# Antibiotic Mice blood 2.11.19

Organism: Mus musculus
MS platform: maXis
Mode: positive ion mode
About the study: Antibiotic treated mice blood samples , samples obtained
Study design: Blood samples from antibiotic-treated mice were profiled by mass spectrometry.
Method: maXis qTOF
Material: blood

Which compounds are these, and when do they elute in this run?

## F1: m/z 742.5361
{"peaks": [[97.102, 108, "C7H13+"], [121.101, 97, "C9H13+"], [133.099, 95], [135.120, 109], [184.072, 1000], [185.080, 84, "C9H13O4+"], [306.037, 67], [329.177, 73], [601.522, 794, "C39H69O4+"], [602.519, 248]]}
Call: The ion is C41H77NO8P+. Likely class: Glycerophospholipids. tR 7.5 min.

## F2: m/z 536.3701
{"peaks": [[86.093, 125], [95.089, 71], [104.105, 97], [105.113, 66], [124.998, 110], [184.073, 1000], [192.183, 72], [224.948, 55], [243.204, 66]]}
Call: [M+H]+ of LPC 19:1, C27H54NO7P (rule-based lipid annotation). tR 7.2 min.

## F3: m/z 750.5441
{"peaks": [[184.044, 40], [184.073, 1000], [185.077, 102], [187.094, 26], [361.274, 111, "C23H37O3+"], [362.270, 32], [387.288, 73, "C25H39O3+"], [390.280, 28], [609.521, 34], [610.526, 30]]}
Call: The ion is C43H77NO7P+. Likely class: Glycerophospholipids. tR 8.2 min.

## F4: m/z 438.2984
{"peaks": [[104.106, 51, "C5H14NO+"], [136.019, 78], [148.995, 53], [155.009, 120, "C3H8O5P+"], [156.140, 52], [184.074, 161], [266.281, 1000, "C18H36N+"], [267.288, 237], [284.293, 90, "C18H38NO+"], [335.207, 57]]}
Call: Likely formula C21H44NO6P ([M+H]+, ion C21H45NO6P+). Likely class: Glycerophospholipids. tR 6.8 min.

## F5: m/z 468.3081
{"peaks": [[86.096, 52, "C5H12N+"], [104.106, 160, "C5H14NO+"], [105.110, 27], [125.000, 132, "C2H6O4P+"], [163.018, 20], [166.059, 21], [184.073, 1000], [185.077, 28], [258.108, 29], [285.241, 45, "C17H33O3+"]]}
Call: LPC 14:0, C22H46NO7P, [M+H]+; lysophosphatidylcholine by its class-specific fragments. tR 6.1 min.

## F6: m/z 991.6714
{"peaks": [[104.106, 61, "C5H14NO+"], [184.072, 62], [478.329, 32], [496.339, 1000], [497.342, 255], [498.344, 45], [510.353, 15], [599.439, 19], [991.669, 188, "C48H101N2O14P2+ precursor"]]}
Call: The ion is C48H101N2O14P2+. tR 6.7 min.

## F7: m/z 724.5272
{"peaks": [[98.985, 114, "H4O4P+"], [119.087, 124], [121.100, 149, "C9H13+"], [184.075, 1000], [185.074, 142], [203.175, 176], [269.225, 160, "C20H29+"], [361.276, 911], [362.277, 433], [584.516, 130, "C35H71NO3P+"]]}
Call: The ion is C41H75NO7P+. tR 8.0 min.

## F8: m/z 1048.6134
{"peaks": [[462.265, 137], [480.278, 1000], [481.281, 342], [482.270, 113], [498.287, 255], [516.297, 272], [517.305, 67], [538.282, 117], [1031.588, 119, "C52H91N2O14S2+ loss of NH3"], [1032.594, 66]]}
Call: The ion is C52H94N3O14S2+. Another ion of the same compound would help confirm this. tR 4.3 min.

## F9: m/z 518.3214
{"peaks": [[86.094, 80], [104.107, 827, "C5H14NO+"], [146.982, 343, "C2H5NaO4P+"], [184.074, 307], [198.968, 91], [313.274, 311, "C19H37O3+"], [314.277, 81], [459.247, 1000, "C21H41NaO7P+ loss of C3H9N"], [460.253, 233], [518.322, 88, "C24H50NNaO7P+ precursor"]]}
Call: Tentative: LPC 16:0 (C24H50NO7P, [M+Na]+). Branching and the place of the chain on the backbone are not determined. tR 6.7 min.

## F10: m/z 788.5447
{"peaks": [[86.098, 76], [102.056, 66, "C4H8NO2+"], [110.072, 106], [120.080, 47, "C8H10N+"], [129.102, 91], [159.094, 107], [183.149, 46], [184.074, 1000], [185.077, 57], [788.537, 63, "C42H79NO10P+ precursor"]]}
Call: The ion is C42H79NO10P+. Likely class: Glycerophospholipids. tR 5.9 min.

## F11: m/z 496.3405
{"peaks": [[86.097, 164, "C5H12N+"], [89.060, 33], [104.109, 126], [125.000, 97, "C2H6O4P+"], [184.074, 1000], [281.105, 33]]}
Call: The ion is C24H51NO7P+. tR 7.1 min.

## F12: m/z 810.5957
{"peaks": [[102.051, 114], [120.087, 74], [159.094, 107], [184.072, 1000], [215.141, 101, "C15H19O+"], [231.120, 75, "C11H19O5+"], [377.189, 76], [616.183, 87], [622.015, 111], [810.596, 265, "C46H85NO8P+ precursor"]]}
Call: PC 38:4, C46H84NO8P, [M+H]+; phosphatidylcholine by its class-specific fragments. tR 6.1 min.

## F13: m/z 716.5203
{"peaks": [[86.096, 49, "C5H12N+"], [95.089, 64], [109.103, 44], [123.117, 46, "C9H15+"], [184.073, 1000], [185.079, 41], [455.338, 82], [456.339, 43], [575.508, 365], [576.513, 115]]}
Call: The ion is C39H75NO8P+. Likely class: Glycerophospholipids. tR 7.4 min.

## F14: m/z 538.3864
{"peaks": [[104.107, 156, "C5H14NO+"], [124.999, 86, "C2H6O4P+"], [184.073, 1000], [185.079, 150], [293.150, 30], [311.307, 31], [325.146, 33], [478.320, 63], [538.388, 41, "C27H57NO7P+ precursor"]]}
Call: Fragments are those of a lysophosphatidylcholine. Mass fits LPC 19:0, C27H56NO7P, as [M+H]+. The spectrum gives chain length, not branching or attachment site. tR 7.6 min.

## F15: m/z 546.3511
{"peaks": [[86.096, 72, "C5H12N+"], [104.106, 750, "C5H14NO+"], [146.980, 410, "C2H5NaO4P+"], [184.075, 141], [341.303, 415, "C21H41O3+"], [342.310, 68], [487.211, 85], [487.279, 1000, "C23H45NaO7P+ loss of C3H9N"], [488.284, 243], [546.356, 81, "C26H54NNaO7P+ precursor"]]}
Call: C26H54NO7P, [M+Na]+: LPC 18:0 or an isomer (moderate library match). Class: lysophosphatidylcholine. tR 7.4 min.
